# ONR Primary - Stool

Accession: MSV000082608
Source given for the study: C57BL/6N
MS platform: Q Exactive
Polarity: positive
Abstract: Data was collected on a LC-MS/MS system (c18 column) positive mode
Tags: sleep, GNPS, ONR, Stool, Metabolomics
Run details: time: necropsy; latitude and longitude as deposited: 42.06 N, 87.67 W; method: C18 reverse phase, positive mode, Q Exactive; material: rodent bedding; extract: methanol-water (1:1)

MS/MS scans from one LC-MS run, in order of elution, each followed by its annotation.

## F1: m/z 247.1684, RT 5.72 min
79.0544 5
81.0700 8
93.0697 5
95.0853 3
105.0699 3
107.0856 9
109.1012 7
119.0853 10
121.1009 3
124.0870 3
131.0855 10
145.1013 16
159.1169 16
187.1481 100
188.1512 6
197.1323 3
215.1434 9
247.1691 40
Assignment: Ion formula C16H23O2+; adduct and structure open. (p = 1.00).
Annotated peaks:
  247.1691 C16H23O2+ (precursor)
  215.1434 C15H19O+
  187.1481 C14H19+
  159.1169 C12H15+
  145.1013 C11H13+
  131.0855 C10H11+
  119.0853 C9H11+
  109.1012 C8H13+
  107.0856 C8H11+
  93.0697 C7H9+
  81.0700 C6H9+
  79.0544 C6H7+

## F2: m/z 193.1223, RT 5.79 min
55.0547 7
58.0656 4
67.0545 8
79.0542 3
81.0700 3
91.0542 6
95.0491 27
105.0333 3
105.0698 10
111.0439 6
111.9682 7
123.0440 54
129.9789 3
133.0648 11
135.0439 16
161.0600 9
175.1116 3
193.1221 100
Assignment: C12H17O2+; most likely C12H16O2 as [M+H]+. No structure assigned. (p = 0.91).
Annotated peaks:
  193.1221 C12H17O2+ (precursor)
  175.1116 C12H15O+
  135.0439 C8H7O2+
  133.0648 C9H9O+
  123.0440 C7H7O2+
  111.0439 C6H7O2+
  105.0698 C8H9+
  105.0333 C7H5O+
  95.0491 C6H7O+
  91.0542 C7H7+
  81.0700 C6H9+
  79.0542 C6H7+
  67.0545 C5H7+
  55.0547 C4H7+
Candidates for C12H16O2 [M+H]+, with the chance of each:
  6-[(E)-Hept-1-enyl]-alpha-pyrone, CCCCCC=Cc1cccc(=O)o1 (0.33)
  1-(furan-2-yl)oct-2-yn-1-ol, CCCCCC#CC(O)c1ccco1 (0.03)
  other (0.64)

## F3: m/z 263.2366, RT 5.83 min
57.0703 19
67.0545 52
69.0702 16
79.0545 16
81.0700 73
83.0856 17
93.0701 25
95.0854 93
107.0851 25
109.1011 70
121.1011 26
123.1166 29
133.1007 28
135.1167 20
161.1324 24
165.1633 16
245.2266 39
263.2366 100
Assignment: Ion formula C18H31O+; adduct and structure open. Likely class: Fatty Acyls. (p = 1.00).
Annotated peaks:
  263.2366 C18H31O+ (precursor)
  245.2266 C18H29+
  165.1633 C12H21+
  161.1324 C12H17+
  135.1167 C10H15+
  133.1007 C10H13+
  123.1166 C9H15+
  121.1011 C9H13+
  109.1011 C8H13+
  107.0851 C8H11+
  95.0854 C7H11+
  93.0701 C7H9+
  83.0856 C6H11+
  81.0700 C6H9+
  79.0545 C6H7+
  69.0702 C5H9+
  67.0545 C5H7+
  57.0703 C4H9+

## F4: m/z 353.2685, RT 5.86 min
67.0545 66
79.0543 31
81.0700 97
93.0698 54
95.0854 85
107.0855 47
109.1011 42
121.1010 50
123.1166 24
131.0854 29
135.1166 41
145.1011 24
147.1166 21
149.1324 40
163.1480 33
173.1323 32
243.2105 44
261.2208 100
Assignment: Lipid MG 18:3 (C21H36O4, [M+H]+); chains and positions are not fixed. (p = 0.93).
Annotated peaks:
  261.2208 C18H29O+
  243.2105 C18H27+
  173.1323 C13H17+
  163.1480 C12H19+
  149.1324 C11H17+
  147.1166 C11H15+
  145.1011 C11H13+
  135.1166 C10H15+
  131.0854 C10H11+
  123.1166 C9H15+
  121.1010 C9H13+
  109.1011 C8H13+
  107.0855 C8H11+
  95.0854 C7H11+
  93.0698 C7H9+
  81.0700 C6H9+
  79.0543 C6H7+
  67.0545 C5H7+

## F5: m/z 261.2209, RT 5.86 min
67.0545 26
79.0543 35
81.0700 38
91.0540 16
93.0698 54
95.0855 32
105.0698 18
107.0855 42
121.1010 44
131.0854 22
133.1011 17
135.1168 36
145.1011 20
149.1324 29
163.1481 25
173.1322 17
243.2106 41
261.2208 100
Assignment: Ion formula C18H29O+; adduct and structure open. (p = 1.00).
Annotated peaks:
  261.2208 C18H29O+ (precursor)
  243.2106 C18H27+
  173.1322 C13H17+
  163.1481 C12H19+
  149.1324 C11H17+
  145.1011 C11H13+
  135.1168 C10H15+
  133.1011 C10H13+
  131.0854 C10H11+
  121.1010 C9H13+
  107.0855 C8H11+
  105.0698 C8H9+
  95.0855 C7H11+
  93.0698 C7H9+
  91.0540 C7H7+
  81.0700 C6H9+
  79.0543 C6H7+
  67.0545 C5H7+

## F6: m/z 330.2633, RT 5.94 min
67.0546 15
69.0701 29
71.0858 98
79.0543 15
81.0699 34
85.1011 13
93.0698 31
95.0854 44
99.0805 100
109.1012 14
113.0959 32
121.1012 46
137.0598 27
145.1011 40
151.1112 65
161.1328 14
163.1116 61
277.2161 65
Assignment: Ion formula C18H36NO4+; adduct and structure open. (p = 0.99).
Annotated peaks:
  277.2161 C18H29O2+
  163.1116 C11H15O+
  161.1328 C12H17+
  151.1112 C10H15O+
  145.1011 C11H13+
  137.0598 C8H9O2+
  121.1012 C9H13+
  113.0959 C7H13O+
  109.1012 C8H13+
  99.0805 C6H11O+
  95.0854 C7H11+
  93.0698 C7H9+
  85.1011 C6H13+
  81.0699 C6H9+
  79.0543 C6H7+
  71.0858 C5H11+
  69.0701 C5H9+
  67.0546 C5H7+

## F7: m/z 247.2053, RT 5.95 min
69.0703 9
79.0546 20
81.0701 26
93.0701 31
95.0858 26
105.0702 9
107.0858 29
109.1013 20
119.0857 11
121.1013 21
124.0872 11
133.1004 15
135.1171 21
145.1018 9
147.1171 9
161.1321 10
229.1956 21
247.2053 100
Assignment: Ion formula C17H27O+; adduct and structure open. (p = 1.00).
Annotated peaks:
  247.2053 C17H27O+ (precursor)
  229.1956 C17H25+
  161.1321 C12H17+
  147.1171 C11H15+
  145.1018 C11H13+
  135.1171 C10H15+
  133.1004 C10H13+
  121.1013 C9H13+
  119.0857 C9H11+
  109.1013 C8H13+
  107.0858 C8H11+
  105.0702 C8H9+
  95.0858 C7H11+
  93.0701 C7H9+
  81.0701 C6H9+
  79.0546 C6H7+
  69.0703 C5H9+

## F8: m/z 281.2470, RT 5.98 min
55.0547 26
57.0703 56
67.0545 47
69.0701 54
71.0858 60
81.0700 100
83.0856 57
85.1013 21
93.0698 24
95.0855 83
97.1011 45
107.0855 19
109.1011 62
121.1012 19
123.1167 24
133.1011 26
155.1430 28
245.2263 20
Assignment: Ion formula C18H33O2+; adduct and structure open. (p = 1.00).
Annotated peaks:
  245.2263 C18H29+
  155.1430 C10H19O+
  133.1011 C10H13+
  123.1167 C9H15+
  121.1012 C9H13+
  109.1011 C8H13+
  107.0855 C8H11+
  97.1011 C7H13+
  95.0855 C7H11+
  93.0698 C7H9+
  85.1013 C6H13+
  83.0856 C6H11+
  81.0700 C6H9+
  71.0858 C5H11+
  69.0701 C5H9+
  67.0545 C5H7+
  57.0703 C4H9+
  55.0547 C4H7+

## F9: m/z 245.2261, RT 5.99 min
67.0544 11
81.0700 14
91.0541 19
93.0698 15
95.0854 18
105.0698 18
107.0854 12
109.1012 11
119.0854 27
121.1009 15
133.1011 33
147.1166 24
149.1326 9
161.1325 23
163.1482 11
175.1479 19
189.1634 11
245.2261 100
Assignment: Ion formula C18H29+; adduct and structure open. (p = 1.00).
Annotated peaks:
  245.2261 C18H29+ (precursor)
  189.1634 C14H21+
  175.1479 C13H19+
  163.1482 C12H19+
  161.1325 C12H17+
  149.1326 C11H17+
  147.1166 C11H15+
  133.1011 C10H13+
  121.1009 C9H13+
  119.0854 C9H11+
  109.1012 C8H13+
  107.0854 C8H11+
  105.0698 C8H9+
  95.0854 C7H11+
  93.0698 C7H9+
  91.0541 C7H7+
  81.0700 C6H9+
  67.0544 C5H7+

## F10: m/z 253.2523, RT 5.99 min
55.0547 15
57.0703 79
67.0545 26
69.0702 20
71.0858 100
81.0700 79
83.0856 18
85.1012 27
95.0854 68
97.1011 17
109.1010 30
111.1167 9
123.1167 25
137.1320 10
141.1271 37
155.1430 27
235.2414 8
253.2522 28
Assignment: Ion formula C17H33O+; adduct and structure open. (p = 1.00).
Annotated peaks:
  253.2522 C17H33O+ (precursor)
  235.2414 C17H31+
  155.1430 C10H19O+
  141.1271 C9H17O+
  137.1320 C10H17+
  123.1167 C9H15+
  111.1167 C8H15+
  109.1010 C8H13+
  97.1011 C7H13+
  95.0854 C7H11+
  85.1012 C6H13+
  83.0856 C6H11+
  81.0700 C6H9+
  71.0858 C5H11+
  69.0702 C5H9+
  67.0545 C5H7+
  57.0703 C4H9+
  55.0547 C4H7+

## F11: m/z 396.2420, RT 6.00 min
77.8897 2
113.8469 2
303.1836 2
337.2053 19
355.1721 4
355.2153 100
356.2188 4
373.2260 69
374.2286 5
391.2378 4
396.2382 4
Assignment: No confident match or formula.

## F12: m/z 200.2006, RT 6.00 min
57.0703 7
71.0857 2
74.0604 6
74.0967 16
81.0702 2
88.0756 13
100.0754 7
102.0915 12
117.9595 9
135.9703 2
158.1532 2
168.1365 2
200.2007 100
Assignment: C12H26NO+; most likely C12H25NO as [M+H]+. No structure assigned. Likely class: Fatty Acyls. (p = 0.99).
Annotated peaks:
  200.2007 C12H26NO+ (precursor)
  158.1532 C9H20NO+
  102.0915 C5H12NO+
  100.0754 C5H10NO+
  88.0756 C4H10NO+
  81.0702 C6H9+
  74.0967 C4H12N+
  74.0604 C3H8NO+
  71.0857 C5H11+
  57.0703 C4H9+
Candidates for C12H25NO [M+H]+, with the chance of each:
  N,N-diethyloctanamide, CCCCCCCC(=O)N(CC)CC (0.09)
  Dodecanamide, CCCCCCCCCCCC(N)=O (0.07)
  other (0.84)
